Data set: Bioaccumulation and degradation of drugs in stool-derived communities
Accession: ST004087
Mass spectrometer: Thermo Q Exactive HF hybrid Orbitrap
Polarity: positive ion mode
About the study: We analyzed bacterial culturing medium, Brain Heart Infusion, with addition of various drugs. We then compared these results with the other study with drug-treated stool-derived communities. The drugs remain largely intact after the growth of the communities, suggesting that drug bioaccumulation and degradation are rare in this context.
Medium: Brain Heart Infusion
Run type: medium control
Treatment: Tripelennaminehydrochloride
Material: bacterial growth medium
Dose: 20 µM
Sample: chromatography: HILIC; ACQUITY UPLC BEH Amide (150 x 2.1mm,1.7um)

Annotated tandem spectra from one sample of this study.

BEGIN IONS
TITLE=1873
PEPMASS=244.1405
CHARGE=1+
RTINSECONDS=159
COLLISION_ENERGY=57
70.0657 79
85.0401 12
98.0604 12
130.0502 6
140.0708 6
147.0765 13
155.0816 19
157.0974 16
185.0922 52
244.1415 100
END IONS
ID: Likely formula C9H17N5O3 ([M+H]+, ion C9H18N5O3+). Class: Carboxylic acids and derivatives.
Annotated peaks: 70.0657 = C4H8N+ loss of C5H10N4O3 | 85.0401 = C3H5N2O+ loss of C6H13N3O2 | 98.0604 = C5H8NO+ loss of C4H10N4O2 | 130.0502 = C5H8NO3+ loss of C4H10N4 | 140.0708 = C7H10NO2+ loss of C2H8N4O | 147.0765 = C5H11N2O3+ loss of C4H7N3 | 155.0816 = C7H11N2O2+ loss of C2H7N3O | 157.0974 = C7H13N2O2+ loss of C2H5N3O | 185.0922 = C8H13N2O3+ loss of CH5N3 | 244.1415 = C9H18N5O3+ (precursor)

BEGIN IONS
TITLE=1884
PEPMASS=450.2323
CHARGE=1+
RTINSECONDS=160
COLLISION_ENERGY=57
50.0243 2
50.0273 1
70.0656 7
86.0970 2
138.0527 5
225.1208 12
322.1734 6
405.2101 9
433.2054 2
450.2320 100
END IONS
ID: Likely formula C19H33N5O6 ([M+Na]+, ion C19H33N5NaO6+). Class: Polypeptides.
Annotated peaks: 70.0656 = C4H8N+ | 86.0970 = C5H12N+ | 138.0527 = C5H9NNaO2+ | 322.1734 = C11H24N5O6+ loss of C8H9Na | 450.2320 = C19H33N5NaO6+ (precursor)
Possible structures for C19H33N5O6 [M+Na]+ (probability): CC(C)CC(NC(=O)C(C)N)C(=O)N1CCCC1C(=O)NC(CCC(N)=O)C(=O)O (in silico), p=0.14 | CCC(C)C(NC(=O)C(C)N)C(=O)N1CCCC1C(=O)NC(CCC(N)=O)C(=O)O (in silico), p=0.05 | not listed, p=0.81

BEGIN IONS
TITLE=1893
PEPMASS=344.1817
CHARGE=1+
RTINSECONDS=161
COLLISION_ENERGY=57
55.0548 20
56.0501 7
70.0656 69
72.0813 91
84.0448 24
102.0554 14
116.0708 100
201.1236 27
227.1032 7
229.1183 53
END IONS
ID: Likely formula C15H25N3O6 ([M+H]+, ion C15H26N3O6+). Class: Carboxylic acids and derivatives.
Annotated peaks: 55.0548 = C4H7+ | 56.0501 = C3H6N+ | 70.0656 = C4H8N+ | 72.0813 = C4H10N+ | 84.0448 = C4H6NO+ | 102.0554 = C4H8NO2+ | 116.0708 = C5H10NO2+ | 201.1236 = C9H17N2O3+ loss of C6H9NO3 | 227.1032 = C10H15N2O4+ loss of C5H11NO2 | 229.1183 = C10H17N2O4+ loss of C5H9NO2
Possible structures for C15H25N3O6 [M+H]+ (probability): Val-Glu-Pro, CC(C)C(N)C(=O)NC(CCC(=O)O)C(=O)N1CCCC1C(=O)O, p=0.38 | Glu-Val-Pro, CC(C)C(NC(=O)C(N)CCC(=O)O)C(=O)N1CCCC1C(=O)O, p=0.11 | not listed, p=0.51

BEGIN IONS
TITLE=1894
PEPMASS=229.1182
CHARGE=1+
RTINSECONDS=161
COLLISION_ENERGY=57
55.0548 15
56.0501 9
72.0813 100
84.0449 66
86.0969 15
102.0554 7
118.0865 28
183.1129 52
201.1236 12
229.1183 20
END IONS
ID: Ion formula C10H17N2O4+; adduct and structure open. Class: Carboxylic acids and derivatives.
Annotated peaks: 55.0548 = C4H7+ loss of C6H10N2O4 | 56.0501 = C3H6N+ loss of C7H11NO4 | 72.0813 = C4H10N+ loss of C6H7NO4 | 84.0449 = C4H6NO+ loss of C6H11NO3 | 86.0969 = C5H12N+ loss of C5H5NO4 | 102.0554 = C4H8NO2+ loss of C6H9NO2 | 118.0865 = C5H12NO2+ loss of C5H5NO2 | 183.1129 = C9H15N2O2+ loss of CH2O2 | 201.1236 = C9H17N2O3+ loss of CO | 229.1183 = C10H17N2O4+ (precursor)

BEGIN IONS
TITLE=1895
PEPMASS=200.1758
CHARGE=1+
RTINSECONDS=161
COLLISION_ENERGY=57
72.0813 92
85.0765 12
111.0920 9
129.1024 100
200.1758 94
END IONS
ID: Ion formula C10H22N3O+; adduct and structure open.
Annotated peaks: 72.0813 = C4H10N+ loss of C6H12N2O | 85.0765 = C4H9N2+ loss of C6H13NO | 111.0920 = C6H11N2+ loss of C4H11NO | 129.1024 = C6H13N2O+ loss of C4H9N | 200.1758 = C10H22N3O+ (precursor)

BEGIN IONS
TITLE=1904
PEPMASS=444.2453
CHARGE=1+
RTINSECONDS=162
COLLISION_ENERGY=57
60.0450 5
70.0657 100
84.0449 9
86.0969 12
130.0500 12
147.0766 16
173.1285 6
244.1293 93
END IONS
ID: Likely formula C19H33N5O7 ([M+H]+, ion C19H34N5O7+).
Annotated peaks: 60.0450 = C2H6NO+ | 70.0657 = C4H8N+ | 84.0449 = C4H6NO+ | 86.0969 = C5H12N+ | 130.0500 = C5H8NO3+ | 147.0766 = C5H11N2O3+ | 173.1285 = C8H17N2O2+ | 244.1293 = C10H18N3O4+

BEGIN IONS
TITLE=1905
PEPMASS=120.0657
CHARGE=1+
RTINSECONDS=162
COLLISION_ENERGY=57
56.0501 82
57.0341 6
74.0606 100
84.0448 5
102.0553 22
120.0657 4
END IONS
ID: Likely formula C4H9NO3 ([M+H]+, ion C4H10NO3+). Class: Carboxylic acids and derivatives.
Annotated peaks: 56.0501 = C3H6N+ loss of CH2O2 + H2O | 57.0341 = C3H5O+ loss of CH5NO2 | 74.0606 = C3H8NO+ loss of CH2O2 | 84.0448 = C4H6NO+ loss of 2 H2O | 102.0553 = C4H8NO2+ loss of H2O | 120.0657 = C4H10NO3+ (precursor)
Possible structures for C4H9NO3 [M+H]+ (probability): threonine, CC(O)C(N)C(=O)O, p=0.16 | not listed, p=0.84

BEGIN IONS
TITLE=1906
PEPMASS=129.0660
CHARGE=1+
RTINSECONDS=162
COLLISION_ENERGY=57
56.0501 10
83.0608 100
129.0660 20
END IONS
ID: Ion formula C5H9N2O2+; adduct and structure open. Class: Carboxylic acids and derivatives. May be an in-source fragment.
Annotated peaks: 56.0501 = C3H6N+ loss of C2H3NO2 | 83.0608 = C4H7N2+ loss of CH2O2 | 129.0660 = C5H9N2O2+ (precursor)

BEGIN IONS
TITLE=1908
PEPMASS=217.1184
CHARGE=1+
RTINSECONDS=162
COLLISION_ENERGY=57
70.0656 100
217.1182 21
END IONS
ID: Ion formula C9H17N2O4+; adduct and structure open. Class: Carboxylic acids and derivatives.
Annotated peaks: 70.0656 = C4H8N+ loss of C5H9NO4 | 217.1182 = C9H17N2O4+ (precursor)
Possible structures for C9H16N2O4 [M+H]+ (probability): 2,5-Bis(acetylamino)pentanoic acid, CC(=O)NCCCC(NC(C)=O)C(=O)O, p=0.32 | not listed, p=0.68

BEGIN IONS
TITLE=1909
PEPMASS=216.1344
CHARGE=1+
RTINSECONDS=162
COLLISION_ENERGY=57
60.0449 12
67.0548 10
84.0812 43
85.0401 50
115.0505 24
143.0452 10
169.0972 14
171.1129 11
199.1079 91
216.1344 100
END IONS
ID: Ion formula C9H18N3O3+; adduct and structure open. Class: Carboxylic acids and derivatives.
Annotated peaks: 60.0449 = C2H6NO+ loss of C7H12N2O2 | 67.0548 = C5H7+ loss of C4H11N3O3 | 84.0812 = C5H10N+ loss of C4H8N2O3 | 85.0401 = C3H5N2O+ loss of C6H13NO2 | 115.0505 = C4H7N2O2+ loss of C5H11NO | 143.0452 = C5H7N2O3+ loss of C4H11N | 169.0972 = C8H13N2O2+ loss of CH5NO | 171.1129 = C8H15N2O2+ loss of CH3NO | 199.1079 = C9H15N2O3+ loss of NH3 | 216.1344 = C9H18N3O3+ (precursor)

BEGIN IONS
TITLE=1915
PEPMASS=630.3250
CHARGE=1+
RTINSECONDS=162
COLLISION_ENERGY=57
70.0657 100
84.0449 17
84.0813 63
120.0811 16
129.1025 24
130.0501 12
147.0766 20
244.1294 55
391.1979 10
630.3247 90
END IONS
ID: Likely formula C30H43N7O8 ([M+H]+, ion C30H44N7O8+). Class: Polypeptides.
Annotated peaks: 70.0657 = C4H8N+ | 84.0449 = C4H6NO+ | 84.0813 = C5H10N+ | 120.0811 = C8H10N+ | 129.1025 = C6H13N2O+ | 130.0501 = C5H8NO3+ | 147.0766 = C5H11N2O3+ | 244.1294 = C10H18N3O4+ | 391.1979 = C19H27N4O5+ | 630.3247 = C30H44N7O8+ (precursor)
Possible structures for C30H43N7O8 [M+H]+ (probability): NCCCCC(NC(=O)C1CCC(=O)N1)C(=O)NC(Cc1ccccc1)C(=O)N1CCCC1C(=O)NC(CCC(N)=O)C(=O)O (in silico), p=0.23 | not listed, p=0.77

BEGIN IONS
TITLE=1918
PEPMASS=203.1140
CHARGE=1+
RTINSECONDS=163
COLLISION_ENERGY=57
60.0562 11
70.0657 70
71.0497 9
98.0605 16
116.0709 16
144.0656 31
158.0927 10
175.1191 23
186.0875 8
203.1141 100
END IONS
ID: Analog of C4:0 N-Acyl Arginine (CCCC(=O)NC(CCCN=C(N)N)C(=O)O); mass difference -42.0470, -C3H6. Formula C7H14N4O3, [M+H]+. The link is tentative.
Annotated peaks: 70.0657 = C4H8N+ loss of C3H7N3O3 | 71.0497 = C4H7O+ loss of C3H8N4O2 | 98.0605 = C5H8NO+ loss of C2H7N3O2 | 116.0709 = C5H10NO2+ loss of C2H5N3O | 144.0656 = C6H10NO3+ loss of CH5N3 | 158.0927 = C6H12N3O2+ loss of CH3NO | 175.1191 = C6H15N4O2+ loss of CO | 186.0875 = C7H12N3O3+ loss of NH3 | 203.1141 = C7H15N4O3+ (precursor)

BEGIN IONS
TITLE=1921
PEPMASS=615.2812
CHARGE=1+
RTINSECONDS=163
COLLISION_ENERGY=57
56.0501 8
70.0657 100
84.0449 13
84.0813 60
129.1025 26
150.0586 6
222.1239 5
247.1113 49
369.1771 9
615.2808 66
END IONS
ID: Likely formula C26H42N6O9S ([M+H]+, ion C26H43N6O9S+). Class: Polypeptides.
Annotated peaks: 56.0501 = C3H6N+ | 70.0657 = C4H8N+ | 84.0449 = C4H6NO+ | 84.0813 = C5H10N+ | 129.1025 = C6H13N2O+ | 150.0586 = C5H12NO2S+ | 222.1239 = C11H16N3O2+ | 247.1113 = C10H19N2O3S+ | 369.1771 = C16H25N4O6+ | 615.2808 = C26H43N6O9S+ (precursor)
Possible structures for C26H42N6O9S [M+H]+ (probability): CSCCC(NC(=O)C1CCCN1C(=O)C(CCC(=O)O)NC(=O)C(CCCCN)NC(=O)C1CCC(=O)N1)C(=O)O (in silico), p=0.21 | not listed, p=0.79

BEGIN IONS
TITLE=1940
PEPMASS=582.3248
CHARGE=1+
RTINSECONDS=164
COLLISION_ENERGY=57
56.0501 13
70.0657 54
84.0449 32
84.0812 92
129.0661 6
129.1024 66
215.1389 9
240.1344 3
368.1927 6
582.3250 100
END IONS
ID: Likely formula C26H43N7O8 ([M+H]+, ion C26H44N7O8+).
Annotated peaks: 56.0501 = C3H6N+ | 70.0657 = C4H8N+ | 84.0449 = C4H6NO+ | 84.0812 = C5H10N+ | 129.0661 = C5H9N2O2+ | 129.1024 = C6H13N2O+ | 215.1389 = C10H19N2O3+ | 582.3250 = C26H44N7O8+ (precursor)
Possible structures for C26H43N7O8 [M+H]+ (probability): CC(C)C(NC(=O)C1CCCN1C(=O)C(CCCCN)NC(=O)C(CCC(N)=O)NC(=O)C1CCC(=O)N1)C(=O)O (in silico), p=0.21 | not listed, p=0.79

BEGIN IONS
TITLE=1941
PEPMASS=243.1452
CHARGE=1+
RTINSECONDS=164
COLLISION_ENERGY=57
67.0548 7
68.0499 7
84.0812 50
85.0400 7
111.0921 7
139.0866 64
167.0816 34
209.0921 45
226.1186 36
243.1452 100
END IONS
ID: Ion formula C10H19N4O3+; adduct and structure open. Class: Carboxylic acids and derivatives.
Annotated peaks: 67.0548 = C5H7+ loss of C5H12N4O3 | 68.0499 = C4H6N+ loss of C6H13N3O3 | 84.0812 = C5H10N+ loss of C5H9N3O3 | 85.0400 = C3H5N2O+ loss of C7H14N2O2 | 111.0921 = C6H11N2+ loss of C4H8N2O3 | 139.0866 = C7H11N2O+ loss of C3H8N2O2 | 167.0816 = C8H11N2O2+ loss of C2H8N2O | 226.1186 = C10H16N3O3+ loss of NH3 | 243.1452 = C10H19N4O3+ (precursor)
Possible structures for C10H18N4O3 [M+H]+ (probability): 2-amino-N-(2-oxoazepan-3-yl)butanediamide, NC(=O)CC(N)C(=O)NC1CCCCNC1=O, p=0.29 | 2-[5-(4-aminobutyl)-3,6-dioxopiperazin-2-yl]acetamide, NCCCCC1NC(=O)C(CC(N)=O)NC1=O (in silico), p=0.03 | not listed, p=0.68

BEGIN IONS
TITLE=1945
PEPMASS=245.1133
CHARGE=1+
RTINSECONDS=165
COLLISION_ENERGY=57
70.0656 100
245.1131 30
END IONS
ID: Ion formula C10H17N2O5+; adduct and structure open. Class: Carboxylic acids and derivatives.
Annotated peaks: 70.0656 = C4H8N+ loss of C6H9NO5 | 245.1131 = C10H17N2O5+ (precursor)
Possible structures for C10H16N2O5 [M+H]+ (probability): Prolylglutamic acid, O=C(O)CCC(NC(=O)C1CCCN1)C(=O)O, p=0.12 | not listed, p=0.88

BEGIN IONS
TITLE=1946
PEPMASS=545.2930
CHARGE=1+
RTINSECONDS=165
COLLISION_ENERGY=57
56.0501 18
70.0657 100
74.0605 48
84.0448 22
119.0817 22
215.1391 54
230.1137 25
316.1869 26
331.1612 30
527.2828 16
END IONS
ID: Likely formula C23H40N6O9 ([M+H]+, ion C23H41N6O9+).
Annotated peaks: 56.0501 = C3H6N+ | 70.0657 = C4H8N+ | 74.0605 = C3H8NO+ | 84.0448 = C4H6NO+ | 119.0817 = C4H11N2O2+ | 215.1391 = C10H19N2O3+ | 230.1137 = C9H16N3O4+ | 316.1869 = C14H26N3O5+ | 331.1612 = C13H23N4O6+ | 527.2828 = C23H39N6O8+ loss of H2O

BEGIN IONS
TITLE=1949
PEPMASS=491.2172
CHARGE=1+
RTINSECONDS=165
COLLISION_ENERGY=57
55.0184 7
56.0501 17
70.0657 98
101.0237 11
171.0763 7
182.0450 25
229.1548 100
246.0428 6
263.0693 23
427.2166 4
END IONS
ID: Likely formula C20H34N4O8S ([M+H]+, ion C20H35N4O8S+). Class: Polypeptides.
Annotated peaks: 55.0184 = C3H3O+ | 56.0501 = C3H6N+ | 70.0657 = C4H8N+ | 101.0237 = C4H5O3+ | 171.0763 = C7H11N2O3+ | 182.0450 = C8H8NO4+ | 229.1548 = C11H21N2O3+ | 263.0693 = C15H9N3O2+•

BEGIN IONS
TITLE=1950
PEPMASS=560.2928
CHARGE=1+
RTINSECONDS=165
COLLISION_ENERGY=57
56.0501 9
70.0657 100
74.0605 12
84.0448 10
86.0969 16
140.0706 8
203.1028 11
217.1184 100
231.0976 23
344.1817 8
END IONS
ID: Likely formula C24H41N5O10 ([M+H]+, ion C24H42N5O10+). Class: Polypeptides.
Annotated peaks: 56.0501 = C3H6N+ | 70.0657 = C4H8N+ | 74.0605 = C3H8NO+ | 84.0448 = C4H6NO+ | 86.0969 = C5H12N+ | 140.0706 = C7H10NO2+ | 203.1028 = C8H15N2O4+ | 217.1184 = C9H17N2O4+ | 231.0976 = C9H15N2O5+ | 344.1817 = C15H26N3O6+
Possible structures for C24H41N5O10 [M+H]+ (probability): CCC(C)C(NC(=O)C(CCC(=O)O)NC(=O)C(N)C(C)O)C(=O)N1CCCC1C(=O)NC(C(=O)O)C(C)O (in silico), p=0.20 | not listed, p=0.80

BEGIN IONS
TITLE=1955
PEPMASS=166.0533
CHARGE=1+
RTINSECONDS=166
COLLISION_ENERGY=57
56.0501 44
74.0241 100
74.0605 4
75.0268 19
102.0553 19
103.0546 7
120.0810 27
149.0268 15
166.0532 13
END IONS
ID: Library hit: Methionine sulfoxide; C5H11NO3S; [M+H]+; CS(=O)CCC(N)C(=O)O. Compound class: Carboxylic acids and derivatives.
Annotated peaks: 56.0501 = C3H6N+ loss of C2H6O3S | 74.0241 = C2H4NO2+ loss of C3H8OS | 74.0605 = C3H8NO+ loss of C2H4O2S | 102.0553 = C4H8NO2+ (piece *CCC(N)C(=O)O) | 149.0268 = C5H9O3S+ loss of NH3 | 166.0532 = C5H12NO3S+ (precursor)

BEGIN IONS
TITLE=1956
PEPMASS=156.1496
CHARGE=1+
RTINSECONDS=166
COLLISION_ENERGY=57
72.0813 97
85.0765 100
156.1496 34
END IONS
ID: Likely formula C8H17N3 ([M+H]+, ion C8H18N3+).
Annotated peaks: 72.0813 = C4H10N+ loss of C4H8N2 | 85.0765 = C4H9N2+ loss of C4H9N | 156.1496 = C8H18N3+ (precursor)

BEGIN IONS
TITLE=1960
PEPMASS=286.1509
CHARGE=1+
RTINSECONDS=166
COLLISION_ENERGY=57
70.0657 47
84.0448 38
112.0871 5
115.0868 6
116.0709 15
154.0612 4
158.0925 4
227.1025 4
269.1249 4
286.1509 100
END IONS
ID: Likely formula C11H19N5O4 ([M+H]+, ion C11H20N5O4+). Class: Carboxylic acids and derivatives.
Annotated peaks: 70.0657 = C4H8N+ | 84.0448 = C4H6NO+ | 112.0871 = C5H10N3+ loss of C6H10N2O4 | 115.0868 = C5H11N2O+ loss of C6H9N3O3 | 116.0709 = C5H10NO2+ loss of C6H10N4O2 | 154.0612 = C6H8N3O2+ loss of C5H12N2O2 | 158.0925 = C6H12N3O2+ loss of C5H8N2O2 | 227.1025 = C10H15N2O4+ loss of CH5N3 | 269.1249 = C11H17N4O4+ loss of NH3 | 286.1509 = C11H20N5O4+ (precursor)
Possible structures for C11H19N5O4 [M+H]+ (probability): NC(N)=NCCCC(NC(=O)C1CCC(=O)N1)C(=O)O, p=0.17 | not listed, p=0.83

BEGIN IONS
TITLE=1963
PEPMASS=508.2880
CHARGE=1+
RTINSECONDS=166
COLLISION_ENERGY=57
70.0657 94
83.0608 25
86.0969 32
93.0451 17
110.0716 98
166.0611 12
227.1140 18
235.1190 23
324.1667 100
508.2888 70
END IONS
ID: Likely formula C23H37N7O6 ([M+H]+, ion C23H38N7O6+). Class: Polypeptides.
Annotated peaks: 70.0657 = C4H8N+ | 83.0608 = C4H7N2+ | 86.0969 = C5H12N+ | 93.0451 = C5H5N2+ | 110.0716 = C5H8N3+ | 166.0611 = C7H8N3O2+ | 227.1140 = C9H15N4O3+ | 324.1667 = C14H22N5O4+ loss of C9H16N2O2 | 508.2888 = C23H38N7O6+ (precursor)
Possible structures for C23H37N7O6 [M+H]+ (probability): CC(C)CC(NC(=O)C(C)N)C(=O)N1CCCC1C(=O)NC(Cc1c[nH]cn1)C(=O)NC(C)C(=O)O, p=0.28 | CCC(C)C(NC(=O)C(C)N)C(=O)N1CCCC1C(=O)NC(Cc1cnc[nH]1)C(=O)NC(C)C(=O)O (in silico), p=0.08 | not listed, p=0.64

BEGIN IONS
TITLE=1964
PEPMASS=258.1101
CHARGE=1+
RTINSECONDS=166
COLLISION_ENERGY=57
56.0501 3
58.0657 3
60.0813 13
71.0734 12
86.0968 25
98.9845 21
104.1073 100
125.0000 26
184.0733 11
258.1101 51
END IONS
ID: Neutral formula C8H20NO6P ([M+H]+); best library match Glycero-3-phosphocholine, SMILES C[N+](C)(C)CCOP(=O)([O-])OCC(O)CO. Compound class: Lipids and lipid-like molecules > Glycerophospholipids.
Annotated peaks: 56.0501 = C3H6N+ | 58.0657 = C3H8N+ | 60.0813 = C3H10N+ loss of C5H11O6P | 86.0968 = C5H12N+ loss of C3H9O6P | 98.9845 = H4O4P+ loss of C8H17NO2 | 104.1073 = C5H14NO+ loss of C3H7O5P | 125.0000 = C2H6O4P+ loss of C6H15NO2 | 184.0733 = C5H15NO4P+ loss of C3H6O2 | 258.1101 = C8H21NO6P+ (precursor)

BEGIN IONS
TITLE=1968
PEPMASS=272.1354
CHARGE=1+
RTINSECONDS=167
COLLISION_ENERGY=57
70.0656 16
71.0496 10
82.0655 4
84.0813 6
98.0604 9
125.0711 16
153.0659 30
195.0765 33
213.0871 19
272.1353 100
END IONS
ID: Likely formula C10H17N5O4 ([M+H]+, ion C10H18N5O4+). Class: Carboxylic acids and derivatives.
Annotated peaks: 70.0656 = C4H8N+ | 71.0496 = C4H7O+ | 82.0655 = C5H8N+ loss of C5H10N4O4 | 84.0813 = C5H10N+ loss of C5H8N4O4 | 98.0604 = C5H8NO+ loss of C5H10N4O3 | 125.0711 = C6H9N2O+ loss of C4H9N3O3 | 153.0659 = C7H9N2O2+ loss of C3H9N3O2 | 195.0765 = C9H11N2O3+ loss of CH7N3O | 213.0871 = C9H13N2O4+ loss of CH5N3 | 272.1353 = C10H18N5O4+ (precursor)
Possible structures for C10H17N5O4 [M+H]+ (probability): cyclo(L-arginyl-aspartyl), N=C(N)NCCCC1NC(=O)C(CC(=O)O)NC1=O, p=0.39 | not listed, p=0.61

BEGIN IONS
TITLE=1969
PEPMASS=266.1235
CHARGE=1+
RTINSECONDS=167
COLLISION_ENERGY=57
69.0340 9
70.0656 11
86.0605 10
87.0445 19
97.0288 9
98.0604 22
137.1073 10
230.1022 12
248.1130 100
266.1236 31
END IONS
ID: Likely formula C10H19NO7 ([M+H]+, ion C10H20NO7+). Class: Carboxylic acids and derivatives.
Annotated peaks: 69.0340 = C4H5O+ loss of C6H15NO6 | 70.0656 = C4H8N+ loss of C6H12O7 | 86.0605 = C4H8NO+ loss of C6H12O6 | 87.0445 = C4H7O2+ loss of C6H13NO5 | 97.0288 = C5H5O2+ loss of C5H15NO5 | 98.0604 = C5H8NO+ loss of C5H12O6 | 230.1022 = C10H16NO5+ loss of 2 H2O | 248.1130 = C10H18NO6+ loss of H2O | 266.1236 = C10H20NO7+ (precursor)
Possible structures for C10H19NO7 [M+H]+ (probability): 1-[(3-carboxypropyl)amino]-1-deoxy-fructofuranose, O=C(O)CCCNCC1(O)OC(CO)C(O)C1O, p=0.30 | O=C(O)CCCNCC1(O)OCC(O)C(O)C1O, p=0.09 | O=C(O)CCCNC1C(O)OC(CO)C(O)C1O, p=0.06 | O=C(O)CCCNCC(=O)C(O)C(O)C(O)CO, p=0.04 | O=C(O)CCCNCC1OC(O)(CO)C(O)C1O, p=0.03 | not listed, p=0.48

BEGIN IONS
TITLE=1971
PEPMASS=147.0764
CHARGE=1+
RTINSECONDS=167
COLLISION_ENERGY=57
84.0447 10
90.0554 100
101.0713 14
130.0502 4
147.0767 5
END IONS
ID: Ion formula C5H11N2O3+; adduct and structure open. Class: Carboxylic acids and derivatives.
Annotated peaks: 84.0447 = C4H6NO+ loss of CH5NO2 | 90.0554 = C3H8NO2+ loss of C2H3NO | 101.0713 = C4H9N2O+ loss of CH2O2 | 147.0767 = C5H11N2O3+ (precursor)

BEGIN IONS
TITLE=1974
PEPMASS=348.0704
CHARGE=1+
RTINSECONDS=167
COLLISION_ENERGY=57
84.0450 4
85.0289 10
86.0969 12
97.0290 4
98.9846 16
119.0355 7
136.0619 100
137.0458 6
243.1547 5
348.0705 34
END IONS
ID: Neutral formula C10H14N5O7P ([M+H]+); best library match 3'-AMP, SMILES Nc1ncnc2c1ncn2C1OC(CO)C(OP(=O)(O)O)C1O. Class: Nucleosides, nucleotides, and analogues > Ribonucleoside 3'-phosphates.
Annotated peaks: 85.0289 = C4H5O2+ | 97.0290 = C5H5O2+ | 98.9846 = H4O4P+ | 119.0355 = C5H3N4+ | 136.0619 = C5H6N5+ protonated adenine | 348.0705 = C10H15N5O7P+ (precursor)

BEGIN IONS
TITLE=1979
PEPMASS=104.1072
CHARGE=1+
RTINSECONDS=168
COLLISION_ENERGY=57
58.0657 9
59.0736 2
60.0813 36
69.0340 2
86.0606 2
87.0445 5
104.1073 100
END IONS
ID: Ion formula C5H14NO+; adduct and structure open. Class: Organonitrogen compounds. May be an in-source fragment.
Annotated peaks: 58.0657 = C3H8N+ loss of C2H6O | 60.0813 = C3H10N+ loss of C2H4O | 104.1073 = C5H14NO+ (precursor)

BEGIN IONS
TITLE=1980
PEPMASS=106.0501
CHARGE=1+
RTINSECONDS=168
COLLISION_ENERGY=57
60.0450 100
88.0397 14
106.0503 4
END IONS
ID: Best structure, with high confidence: SERINE, NC(CO)C(=O)O (C3H7NO3, [M+H]+). Class: Carboxylic acids and derivatives.
Annotated peaks: 60.0450 = C2H6NO+ loss of CH2O2 | 88.0397 = C3H6NO2+ loss of H2O | 106.0503 = C3H8NO3+ (precursor)
Possible structures for C3H7NO3 [M+H]+ (probability): SERINE, NC(CO)C(=O)O, p=0.92 | not listed, p=0.08
